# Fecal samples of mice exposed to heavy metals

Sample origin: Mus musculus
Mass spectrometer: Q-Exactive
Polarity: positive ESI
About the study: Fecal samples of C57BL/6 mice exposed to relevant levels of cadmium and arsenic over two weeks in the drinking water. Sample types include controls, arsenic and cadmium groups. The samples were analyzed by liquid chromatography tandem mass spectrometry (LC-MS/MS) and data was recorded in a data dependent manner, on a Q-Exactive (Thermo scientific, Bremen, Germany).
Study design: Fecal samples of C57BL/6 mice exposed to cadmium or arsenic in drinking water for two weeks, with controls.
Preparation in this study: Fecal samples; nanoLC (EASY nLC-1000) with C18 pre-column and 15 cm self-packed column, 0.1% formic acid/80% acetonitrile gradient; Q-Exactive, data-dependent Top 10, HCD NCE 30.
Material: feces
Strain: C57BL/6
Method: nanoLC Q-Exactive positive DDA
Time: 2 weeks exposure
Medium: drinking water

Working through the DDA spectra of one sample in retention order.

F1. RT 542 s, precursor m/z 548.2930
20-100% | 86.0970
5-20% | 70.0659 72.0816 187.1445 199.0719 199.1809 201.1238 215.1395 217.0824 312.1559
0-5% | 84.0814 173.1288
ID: Peaks explained: 312.1559 C14H22N3O5+, 86.0970 C5H12N+, 70.0659 C4H8N+. Ion C23H42N5O10+, likely [M+H]+ of C23H41N5O10; structure open. (p = 0.97)

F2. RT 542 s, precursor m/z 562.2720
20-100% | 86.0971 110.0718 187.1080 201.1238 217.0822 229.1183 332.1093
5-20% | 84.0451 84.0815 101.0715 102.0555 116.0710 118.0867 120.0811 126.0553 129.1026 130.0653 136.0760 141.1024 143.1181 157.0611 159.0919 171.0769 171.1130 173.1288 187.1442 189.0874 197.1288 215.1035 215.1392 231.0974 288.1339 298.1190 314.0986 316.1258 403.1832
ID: Main product ions: 332.1093 C12H18N3O8+, 217.0822 C8H13N2O5+, 201.1238 C9H17N2O3+, 187.1080 C8H15N2O3+, 110.0718 C5H8N3+, 86.0971 C5H12N+. Ion C23H40N5O11+, likely [M+H]+ of C23H39N5O11; structure open. (p = 0.96)

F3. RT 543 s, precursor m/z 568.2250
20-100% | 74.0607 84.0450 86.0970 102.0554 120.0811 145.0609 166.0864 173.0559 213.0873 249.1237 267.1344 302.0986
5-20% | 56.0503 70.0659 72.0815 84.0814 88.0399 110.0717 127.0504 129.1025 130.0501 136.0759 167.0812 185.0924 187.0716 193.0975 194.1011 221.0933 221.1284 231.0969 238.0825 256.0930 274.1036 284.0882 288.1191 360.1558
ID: Fragments: 173.0559 C6H9N2O4+, 166.0864 C9H12NO2+, 102.0554 C4H8NO2+, 74.0607 C3H8NO+. Ion C24H34N5O11+, likely [M+H]+ of C24H33N5O11; structure open. Likely class: Polypeptides. (p = 0.99).
Possible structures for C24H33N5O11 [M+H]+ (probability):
- 0.14 CC(O)C(NC(=O)C(CCC(=O)O)NC(=O)CNC(=O)C(N)CC(=O)O)C(=O)NC(Cc1ccccc1)C(=O)O (in silico)
- 0.86 something else

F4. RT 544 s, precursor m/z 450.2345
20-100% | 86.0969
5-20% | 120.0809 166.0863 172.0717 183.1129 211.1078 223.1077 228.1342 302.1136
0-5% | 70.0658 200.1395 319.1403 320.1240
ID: Fragment formulas: 302.1136 C15H16N3O4+, 228.1342 C10H18N3O3+, 120.0809 C8H10N+, 86.0969 C5H12N+. Ion C21H32N5O6+, likely [M+H]+ of C21H31N5O6; structure open. Likely class: Polypeptides. (p = 0.95).
Possible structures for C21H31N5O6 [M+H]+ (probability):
- 0.17 CCC(C)C(N)C(=O)NC(CC(N)=O)C(=O)NCC(=O)NC(Cc1ccccc1)C(=O)O (in silico)
- 0.83 something else

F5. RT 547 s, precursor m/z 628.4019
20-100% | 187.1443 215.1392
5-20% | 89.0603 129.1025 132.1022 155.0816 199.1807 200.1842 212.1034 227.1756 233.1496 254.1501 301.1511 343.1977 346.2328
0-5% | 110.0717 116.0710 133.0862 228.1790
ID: Unknown.

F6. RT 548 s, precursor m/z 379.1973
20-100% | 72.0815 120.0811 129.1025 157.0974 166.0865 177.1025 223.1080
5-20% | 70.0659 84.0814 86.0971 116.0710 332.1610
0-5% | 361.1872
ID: Main product ions: 166.0865 C9H12NO2+, 129.1025 C6H13N2O+. Ion C18H27N4O5+, likely [M+H]+ of C18H26N4O5; structure open. Likely class: Polypeptides. (p = 0.99).
Possible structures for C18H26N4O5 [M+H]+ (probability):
- 0.21 CC(C)C(NC(=O)CN)C(=O)NCC(=O)NC(Cc1ccccc1)C(=O)O (in silico)
- 0.79 something else

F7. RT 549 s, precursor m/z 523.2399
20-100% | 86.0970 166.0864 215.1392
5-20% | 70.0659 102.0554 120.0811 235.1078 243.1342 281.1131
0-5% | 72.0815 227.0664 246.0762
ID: Fragments: 215.1392 C10H19N2O3+, 166.0864 C9H12NO2+, 120.0811 C8H10N+, 86.0970 C5H12N+. Ion formula C24H35N4O9+; adduct and structure open. (p = 0.99)

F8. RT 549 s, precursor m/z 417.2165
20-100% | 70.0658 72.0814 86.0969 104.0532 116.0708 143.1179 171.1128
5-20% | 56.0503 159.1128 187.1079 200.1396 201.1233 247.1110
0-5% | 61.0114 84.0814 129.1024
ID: Fragment formulas: 116.0708 C5H10NO2+, 104.0532 C4H10NS+, 86.0969 C5H12N+. Ion C18H33N4O5S+, likely [M+H]+ of C18H32N4O5S; structure open. (p = 0.97)

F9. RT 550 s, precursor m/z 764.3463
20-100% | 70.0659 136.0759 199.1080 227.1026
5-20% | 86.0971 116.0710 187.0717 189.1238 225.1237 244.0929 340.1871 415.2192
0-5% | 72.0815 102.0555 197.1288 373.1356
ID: Main product ions: 340.1871 C16H26N3O5+, 227.1026 C10H15N2O4+, 199.1080 C9H15N2O3+, 136.0759 C8H10NO+, 86.0971 C5H12N+, 70.0659 C4H8N+. Ion C34H50N7O13+, likely [M+H]+ of C34H49N7O13; structure open. Likely class: Polypeptides. (p = 0.98)

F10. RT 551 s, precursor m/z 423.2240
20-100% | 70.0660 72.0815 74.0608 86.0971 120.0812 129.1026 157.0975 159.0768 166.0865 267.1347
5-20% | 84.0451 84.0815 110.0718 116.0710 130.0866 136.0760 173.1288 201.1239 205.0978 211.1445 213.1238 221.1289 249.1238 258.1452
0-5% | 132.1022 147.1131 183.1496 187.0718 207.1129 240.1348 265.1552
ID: Assigned ions: 166.0865 C9H12NO2+, 129.1026 C6H13N2O+, 120.0812 C8H10N+, 86.0971 C5H12N+, 74.0608 C3H8NO+, 72.0815 C4H10N+. Ion C20H31N4O6+, likely [M+H]+ of C20H30N4O6; structure open. (p = 0.93)

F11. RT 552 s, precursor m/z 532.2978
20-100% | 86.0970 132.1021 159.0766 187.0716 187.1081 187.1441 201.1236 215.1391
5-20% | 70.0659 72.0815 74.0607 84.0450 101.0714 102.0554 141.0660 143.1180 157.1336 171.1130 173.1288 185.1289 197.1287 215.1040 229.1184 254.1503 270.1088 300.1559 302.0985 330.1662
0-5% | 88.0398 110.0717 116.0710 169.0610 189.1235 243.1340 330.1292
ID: Fragments: 187.1441 C9H19N2O2+, 86.0970 C5H12N+. Ion C23H42N5O9+, likely [M+H]+ of C23H41N5O9; structure open. (p = 0.95)

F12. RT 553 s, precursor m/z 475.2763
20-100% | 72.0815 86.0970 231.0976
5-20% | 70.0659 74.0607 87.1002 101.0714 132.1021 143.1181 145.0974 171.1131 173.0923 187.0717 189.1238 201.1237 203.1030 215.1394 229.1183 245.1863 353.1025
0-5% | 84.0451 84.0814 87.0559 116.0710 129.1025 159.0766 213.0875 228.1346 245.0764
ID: Main product ions: 231.0976 C9H15N2O5+, 86.0970 C5H12N+. Ion C21H39N4O8+, likely [M+H]+ of C21H38N4O8; structure open. (p = 0.94)
